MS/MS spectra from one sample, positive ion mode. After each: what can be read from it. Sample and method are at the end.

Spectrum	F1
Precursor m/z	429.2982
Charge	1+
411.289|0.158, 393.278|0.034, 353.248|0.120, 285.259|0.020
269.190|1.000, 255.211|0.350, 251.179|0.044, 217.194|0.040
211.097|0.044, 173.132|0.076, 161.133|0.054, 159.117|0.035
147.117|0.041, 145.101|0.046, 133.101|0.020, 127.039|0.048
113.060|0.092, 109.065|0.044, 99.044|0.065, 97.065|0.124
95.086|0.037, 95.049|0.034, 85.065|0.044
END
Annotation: Ion formula C27H41O4+; adduct and structure open. Elutes at 464 s.
Fragment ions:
411.289 C27H39O3+
353.248 C24H33O2+
269.190 C19H25O+
255.211 C19H27+
251.179 C19H23+
217.194 C16H25+
211.097 C11H15O4+
173.132 C13H17+
161.133 C12H17+
147.117 C11H15+
145.101 C11H13+
127.039 C6H7O3+
113.060 C6H9O2+
109.065 C7H9O+
99.044 C5H7O2+
97.065 C6H9O+
85.065 C5H9O+

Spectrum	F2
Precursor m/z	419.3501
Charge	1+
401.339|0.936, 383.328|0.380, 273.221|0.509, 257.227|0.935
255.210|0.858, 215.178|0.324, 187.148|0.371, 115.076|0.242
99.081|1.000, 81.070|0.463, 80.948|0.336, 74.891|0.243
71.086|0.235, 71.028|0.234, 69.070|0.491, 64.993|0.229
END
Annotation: Ion formula C27H47O3+; adduct and structure open. Likely class: Steroids and steroid derivatives. Elutes at 466 s.
Fragment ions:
273.221 C19H29O+
257.227 C19H29+
215.178 C16H23+
187.148 C14H19+
115.076 C6H11O2+
99.081 C6H11O+
81.070 C6H9+
71.086 C5H11+
69.070 C5H9+
Ranked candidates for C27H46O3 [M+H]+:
CC1CCC(C(C)C2C(O)CC3C4CCC5CC(O)CCC5(C)C4CCC32C)OC1 0.24
Dormantinol, CC(CO)CCC(O)C(C)C1CCC2C3CC=C4CC(O)CCC4(C)C3CCC12C 0.06
CC(C(O)CCC(C)(C)O)C1CCC2C3CC=C4CC(O)CCC4(C)C3CCC12C 0.04
3-dehydro-6-deoxo-28-norteasterone, CC(C)CC(O)C(O)C(C)C1CCC2C3CCC4CC(=O)CCC4(C)C3CCC12C 0.04
not listed 0.62

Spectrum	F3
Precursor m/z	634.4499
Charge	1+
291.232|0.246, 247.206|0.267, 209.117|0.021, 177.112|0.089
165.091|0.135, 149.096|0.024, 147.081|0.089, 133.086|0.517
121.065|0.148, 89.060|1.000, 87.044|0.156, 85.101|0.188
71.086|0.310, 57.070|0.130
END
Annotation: Putatively Nonoxynol-9 (C33H60O10, [M+NH4]+): c1cc(CCCCCCCCC)ccc1OCCOCCOCCOCCOCCOCCOCCOCCOCCO. Elutes at 467 s.
Fragment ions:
291.232 C19H31O2+ (*CCOCCOc1ccc(CCCCCCCCC)cc1)
247.206 C17H27O+ (*CCOc1ccc(CCCCCCCCC)cc1)
209.117 C12H17O3+
177.112 C8H17O4+ (*CCOCCOCCOCCO)
165.091 C10H13O2+
149.096 C10H13O+
147.081 C10H11O+
133.086 C6H13O3+ (*CCOCCOCCO)
121.065 C8H9O+
89.060 C4H9O2+ (*CCOCCO)
87.044 C4H7O2+
85.101 C6H13+ (*CCCCCC)
71.086 C5H11+ (*CCCCC)
57.070 C4H9+ (*CCCC)

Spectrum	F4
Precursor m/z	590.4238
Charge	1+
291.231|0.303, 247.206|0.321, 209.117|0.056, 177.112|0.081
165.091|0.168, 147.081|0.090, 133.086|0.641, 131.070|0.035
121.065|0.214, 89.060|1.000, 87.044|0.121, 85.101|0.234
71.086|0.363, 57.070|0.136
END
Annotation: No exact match. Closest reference: Nonoxynol-9, CCCCCCCCCc1ccc(OCCOCCOCCOCCOCCOCCOCCOCCOCCO)cc1 ([M+NH4]+ 634.4525), shifted by -44.0262 (-C2H4O). Likely C31H56O9, observed as [M+NH4]+. Treat the relationship as a lead only. Elutes at 467 s.
Fragment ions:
291.231 C19H31O2+
247.206 C17H27O+
209.117 C12H17O3+
165.091 C10H13O2+
147.081 C10H11O+
131.070 C6H11O3+
121.065 C8H9O+
87.044 C4H7O2+
85.101 C6H13+
71.086 C5H11+
57.070 C4H9+

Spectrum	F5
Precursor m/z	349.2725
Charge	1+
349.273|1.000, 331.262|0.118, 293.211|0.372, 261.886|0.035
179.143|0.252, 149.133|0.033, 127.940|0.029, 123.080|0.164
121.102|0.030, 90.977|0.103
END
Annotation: Tentative composition C22H37O3+. Elutes at 468 s.
Fragment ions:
349.273 precursor
331.262 C22H35O2+
293.211 C18H29O3+
179.143 C12H19O+
149.133 C11H17+
123.080 C8H11O+
121.102 C9H13+

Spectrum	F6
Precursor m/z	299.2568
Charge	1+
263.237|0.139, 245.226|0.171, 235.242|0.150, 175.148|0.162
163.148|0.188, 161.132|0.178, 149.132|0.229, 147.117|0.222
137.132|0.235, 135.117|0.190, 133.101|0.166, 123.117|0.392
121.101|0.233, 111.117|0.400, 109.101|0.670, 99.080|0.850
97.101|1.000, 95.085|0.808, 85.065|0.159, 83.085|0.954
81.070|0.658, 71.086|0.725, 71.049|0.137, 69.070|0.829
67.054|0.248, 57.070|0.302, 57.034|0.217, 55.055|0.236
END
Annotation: Ion formula C18H35O3+; adduct and structure open. Elutes at 468 s.
Fragment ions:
263.237 C18H31O+
245.226 C18H29+
235.242 C17H31+
163.148 C12H19+
161.132 C12H17+
149.132 C11H17+
147.117 C11H15+
137.132 C10H17+
135.117 C10H15+
133.101 C10H13+
123.117 C9H15+
121.101 C9H13+
111.117 C8H15+
109.101 C8H13+
99.080 C6H11O+
97.101 C7H13+
95.085 C7H11+
85.065 C5H9O+
83.085 C6H11+
81.070 C6H9+
71.086 C5H11+
71.049 C4H7O+
69.070 C5H9+
67.054 C5H7+
57.070 C4H9+
57.034 C3H5O+
55.055 C4H7+

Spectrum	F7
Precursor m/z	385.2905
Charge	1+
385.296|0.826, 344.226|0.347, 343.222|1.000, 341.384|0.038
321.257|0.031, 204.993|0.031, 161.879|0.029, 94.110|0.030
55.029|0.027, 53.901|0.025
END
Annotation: Unassigned. Elutes at 469 s.

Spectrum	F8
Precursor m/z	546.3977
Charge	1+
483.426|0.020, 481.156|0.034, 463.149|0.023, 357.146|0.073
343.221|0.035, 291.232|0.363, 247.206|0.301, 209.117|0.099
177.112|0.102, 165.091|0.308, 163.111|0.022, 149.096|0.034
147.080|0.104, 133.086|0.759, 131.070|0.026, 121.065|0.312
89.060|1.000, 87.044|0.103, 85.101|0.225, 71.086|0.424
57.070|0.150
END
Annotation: C29H56NO8+; most likely C29H52O8 as [M+NH4]+. No structure assigned. Elutes at 469 s.
Fragment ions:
291.232 C19H31O2+
247.206 C17H27O+
209.117 C12H17O3+
165.091 C10H13O2+
147.080 C10H11O+
121.065 C8H9O+
87.044 C4H7O2+
85.101 C6H13+
71.086 C5H11+
57.070 C4H9+
Ranked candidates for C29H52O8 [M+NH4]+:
CCCCCCCCCc1ccc(OCCOCCOCCOCCOCCOCCOCCO)cc1 0.49
CCCCCCC(C)(C)c1ccc(OCCOCCOCCOCCOCCOCCOCCO)cc1 0.06
CCC(C)CCC(CC)c1ccc(OCCOCCOCCOCCOCCOCCOCCO)cc1 0.05
CC(C)CCCCCCc1ccc(OCCOCCOCCOCCOCCOCCOCCO)cc1 0.03
not listed 0.37

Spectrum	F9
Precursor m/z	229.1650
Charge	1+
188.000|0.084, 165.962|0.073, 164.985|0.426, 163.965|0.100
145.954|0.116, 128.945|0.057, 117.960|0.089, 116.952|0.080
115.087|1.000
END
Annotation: Ion formula C10H21N4O2+; adduct and structure open. Elutes at 472 s.
Fragment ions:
115.087 C5H11N2O+

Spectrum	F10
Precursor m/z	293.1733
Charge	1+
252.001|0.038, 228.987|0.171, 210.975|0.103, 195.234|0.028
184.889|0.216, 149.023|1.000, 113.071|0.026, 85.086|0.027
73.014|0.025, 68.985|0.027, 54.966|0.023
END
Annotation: C17H25O4+; most likely C17H24O4 as [M+H]+. No structure assigned. Likely class: Benzene and substituted derivatives. Elutes at 473 s.
Fragment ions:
149.023 C8H5O3+
Ranked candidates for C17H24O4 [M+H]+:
monoisononyl phthalate, CC(C)CCCCCCOC(=O)c1ccccc1C(=O)O 0.09
2-nonoxycarbonylbenzoic acid, CCCCCCCCCOC(=O)c1ccccc1C(=O)O 0.05
not listed 0.86

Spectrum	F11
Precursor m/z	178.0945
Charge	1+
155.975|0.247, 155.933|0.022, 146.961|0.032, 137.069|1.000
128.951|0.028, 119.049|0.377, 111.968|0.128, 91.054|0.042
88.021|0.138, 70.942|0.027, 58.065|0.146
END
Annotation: No confident match or formula. Elutes at 478 s.

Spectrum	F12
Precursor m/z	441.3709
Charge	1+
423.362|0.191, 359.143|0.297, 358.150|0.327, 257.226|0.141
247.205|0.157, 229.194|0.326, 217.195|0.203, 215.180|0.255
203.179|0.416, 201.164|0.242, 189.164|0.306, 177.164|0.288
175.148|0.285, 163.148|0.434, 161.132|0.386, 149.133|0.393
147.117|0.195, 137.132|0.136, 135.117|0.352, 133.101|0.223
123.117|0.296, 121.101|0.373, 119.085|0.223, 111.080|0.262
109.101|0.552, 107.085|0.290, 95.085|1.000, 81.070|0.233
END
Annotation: Ion formula C30H49O2+; adduct and structure open. Likely class: Prenol lipids. Elutes at 479 s.
Fragment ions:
423.362 C30H47O+
257.226 C19H29+
247.205 C17H27O+
229.194 C17H25+
217.195 C16H25+
215.180 C16H23+
203.179 C15H23+
201.164 C15H21+
189.164 C14H21+
177.164 C13H21+
175.148 C13H19+
163.148 C12H19+
161.132 C12H17+
149.133 C11H17+
147.117 C11H15+
137.132 C10H17+
135.117 C10H15+
133.101 C10H13+
123.117 C9H15+
121.101 C9H13+
119.085 C9H11+
111.080 C7H11O+
109.101 C8H13+
107.085 C8H11+
95.085 C7H11+
81.070 C6H9+

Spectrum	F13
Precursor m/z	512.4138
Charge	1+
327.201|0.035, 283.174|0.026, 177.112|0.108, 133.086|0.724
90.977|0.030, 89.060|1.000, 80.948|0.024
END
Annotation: C26H58NO8+; most likely C26H54O8 as [M+NH4]+. No structure assigned. Elutes at 481 s.
Fragment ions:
177.112 C8H17O4+
133.086 C6H13O3+
89.060 C4H9O2+
Ranked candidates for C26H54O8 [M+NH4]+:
Dodecylheptaglycol, CCCCCCCCCCCCOCCOCCOCCOCCOCCOCCOCCO 0.30
CCCCCCCCCCC(C)OCCOCCOCCOCCOCCOCCOCCO (in silico) 0.05
not listed 0.65

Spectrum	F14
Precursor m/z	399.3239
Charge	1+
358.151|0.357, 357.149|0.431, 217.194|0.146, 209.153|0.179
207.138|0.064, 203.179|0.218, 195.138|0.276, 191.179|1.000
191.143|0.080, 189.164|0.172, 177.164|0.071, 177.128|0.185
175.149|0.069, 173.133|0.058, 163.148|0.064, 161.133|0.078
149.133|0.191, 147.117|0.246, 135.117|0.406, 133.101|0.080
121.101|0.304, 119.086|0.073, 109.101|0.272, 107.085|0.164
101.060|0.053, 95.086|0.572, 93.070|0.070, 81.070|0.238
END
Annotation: Ion formula C27H43O2+; adduct and structure open. Elutes at 481 s.
Fragment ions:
217.194 C16H25+
209.153 C13H21O2+
207.138 C13H19O2+
203.179 C15H23+
195.138 C12H19O2+
191.179 C14H23+
191.143 C13H19O+
189.164 C14H21+
177.164 C13H21+
177.128 C12H17O+
173.133 C13H17+
163.148 C12H19+
161.133 C12H17+
149.133 C11H17+
147.117 C11H15+
135.117 C10H15+
133.101 C10H13+
121.101 C9H13+
119.086 C9H11+
109.101 C8H13+
107.085 C8H11+
101.060 C5H9O2+
95.086 C7H11+
93.070 C7H9+
81.070 C6H9+
Ranked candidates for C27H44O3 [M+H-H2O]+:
3-Epicabraleahydroxylactone, CC1(C2CCC3(C)C2CCC2C4(C)CCC(O)C(C)(C)C4CCC23C)CCC(=O)O1 0.19
not listed 0.81

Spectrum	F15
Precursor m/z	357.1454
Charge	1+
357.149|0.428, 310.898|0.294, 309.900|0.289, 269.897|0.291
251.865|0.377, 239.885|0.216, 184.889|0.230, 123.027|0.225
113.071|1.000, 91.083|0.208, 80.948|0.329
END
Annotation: No annotation. Elutes at 484 s.

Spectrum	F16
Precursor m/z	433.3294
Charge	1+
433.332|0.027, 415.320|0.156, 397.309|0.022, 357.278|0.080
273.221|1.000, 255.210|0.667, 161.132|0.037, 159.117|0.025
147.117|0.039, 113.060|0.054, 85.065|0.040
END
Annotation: Ion formula C27H45O4+; adduct and structure open. Elutes at 491 s.
Fragment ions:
433.332 precursor
415.320 C27H43O3+
357.278 C24H37O2+
273.221 C19H29O+
255.210 C19H27+
113.060 C6H9O2+

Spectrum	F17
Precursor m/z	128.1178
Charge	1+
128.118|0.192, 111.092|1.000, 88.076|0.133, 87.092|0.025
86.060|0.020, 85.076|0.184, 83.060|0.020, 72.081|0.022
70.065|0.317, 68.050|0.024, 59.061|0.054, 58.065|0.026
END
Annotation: Ion formula C6H14N3+; adduct and structure open. Elutes at 499 s.
Fragment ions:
128.118 precursor
111.092 C6H11N2+
85.076 C4H9N2+
70.065 C4H8N+
59.061 C2H7N2+
Ranked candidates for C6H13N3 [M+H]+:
2-(2-methyl-4,5-dihydroimidazol-1-yl)ethanamine, CC1=NCCN1CCN 0.23
(2-methyl-1,4,5,6-tetrahydropyrimidin-6-yl)methanamine, CC1=NCCC(CN)N1 0.12
not listed 0.65

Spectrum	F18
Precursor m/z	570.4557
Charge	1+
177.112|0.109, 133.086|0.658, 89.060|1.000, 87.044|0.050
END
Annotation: C29H64NO9+; most likely C29H60O9 as [M+NH4]+. No structure assigned. Elutes at 501 s.
Fragment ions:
177.112 C8H17O4+
133.086 C6H13O3+
89.060 C4H9O2+
87.044 C4H7O2+
Ranked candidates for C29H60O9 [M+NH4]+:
CCCCCCCCCCCC(C)OCCOCCOCCOCCOCCOCCOCCOCCO 0.26
CCCCCCCCCCCCCOCCOCCOCCOCCOCCOCCOCCOCCO 0.14
CCCCCCCCCCC(CC)OCCOCCOCCOCCOCCOCCOCCOCCO (in silico) 0.04
CCCCCCC(CCCCCC)OCCOCCOCCOCCOCCOCCOCCOCCO (in silico) 0.03
not listed 0.53

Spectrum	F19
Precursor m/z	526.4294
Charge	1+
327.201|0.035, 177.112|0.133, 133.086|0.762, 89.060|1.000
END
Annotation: C27H60NO8+; most likely C27H56O8 as [M+NH4]+. No structure assigned. Likely class: Organooxygen compounds. Elutes at 502 s.
Ranked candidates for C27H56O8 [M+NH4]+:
CCCCCCCCCCCCCOCCOCCOCCOCCOCCOCCOCCO 0.19
CCCCCCCCCCCC(C)OCCOCCOCCOCCOCCOCCOCCO (in silico) 0.10
not listed 0.71

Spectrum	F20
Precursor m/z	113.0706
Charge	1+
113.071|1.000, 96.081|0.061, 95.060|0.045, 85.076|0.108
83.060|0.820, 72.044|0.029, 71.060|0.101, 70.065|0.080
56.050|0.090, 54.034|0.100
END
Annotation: Ion formula C5H9N2O+; adduct and structure open. Elutes at 502 s.
Fragment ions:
113.071 precursor
95.060 C5H7N2+
85.076 C4H9N2+
83.060 C4H7N2+
71.060 C3H7N2+
70.065 C4H8N+
56.050 C3H6N+
54.034 C3H4N+

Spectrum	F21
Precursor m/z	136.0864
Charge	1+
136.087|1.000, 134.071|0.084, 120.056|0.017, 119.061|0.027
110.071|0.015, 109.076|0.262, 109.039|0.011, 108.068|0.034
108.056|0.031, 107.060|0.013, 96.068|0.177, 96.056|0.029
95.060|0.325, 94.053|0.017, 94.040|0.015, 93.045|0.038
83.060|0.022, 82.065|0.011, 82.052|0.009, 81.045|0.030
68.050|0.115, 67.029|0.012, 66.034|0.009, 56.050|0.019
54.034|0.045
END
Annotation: Ion formula C7H10N3+; adduct and structure open. Elutes at 504 s.
Fragment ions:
136.087 precursor
120.056 C6H6N3+
119.061 C7H7N2+
110.071 C5H8N3+
109.076 C6H9N2+
108.068 C6H8N2+•
108.056 C5H6N3+
107.060 C6H7N2+
96.056 C4H6N3+
95.060 C5H7N2+
94.040 C4H4N3+
93.045 C5H5N2+
83.060 C4H7N2+
81.045 C4H5N2+
68.050 C4H6N+
56.050 C3H6N+
54.034 C3H4N+

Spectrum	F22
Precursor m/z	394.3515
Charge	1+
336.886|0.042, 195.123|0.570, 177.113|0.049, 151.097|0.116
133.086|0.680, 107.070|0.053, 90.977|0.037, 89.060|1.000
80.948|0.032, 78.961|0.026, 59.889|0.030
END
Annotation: C21H48NO5+; most likely C21H44O5 as [M+NH4]+. No structure assigned. Elutes at 504 s.
Fragment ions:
195.123 C8H19O5+
151.097 C6H15O4+
107.070 C4H11O3+
Ranked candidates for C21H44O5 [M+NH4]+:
2-[2-[2-(2-tridecoxyethoxy)ethoxy]ethoxy]ethanol, CCCCCCCCCCCCCOCCOCCOCCOCCO 0.13
2-[2-[2-(2-tridecan-7-yloxyethoxy)ethoxy]ethoxy]ethanol, CCCCCCC(CCCCCC)OCCOCCOCCOCCO 0.06
CCCCCCCCCCCC(C)OCCOCCOCCOCCO (in silico) 0.04
not listed 0.77

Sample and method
Organism: Equus quagga boehmi
Instrument: Q Exactive
Material: feces
Method: LC-MS/MS, Q Exactive, DDA
Extract: 50% methanol
Dataset: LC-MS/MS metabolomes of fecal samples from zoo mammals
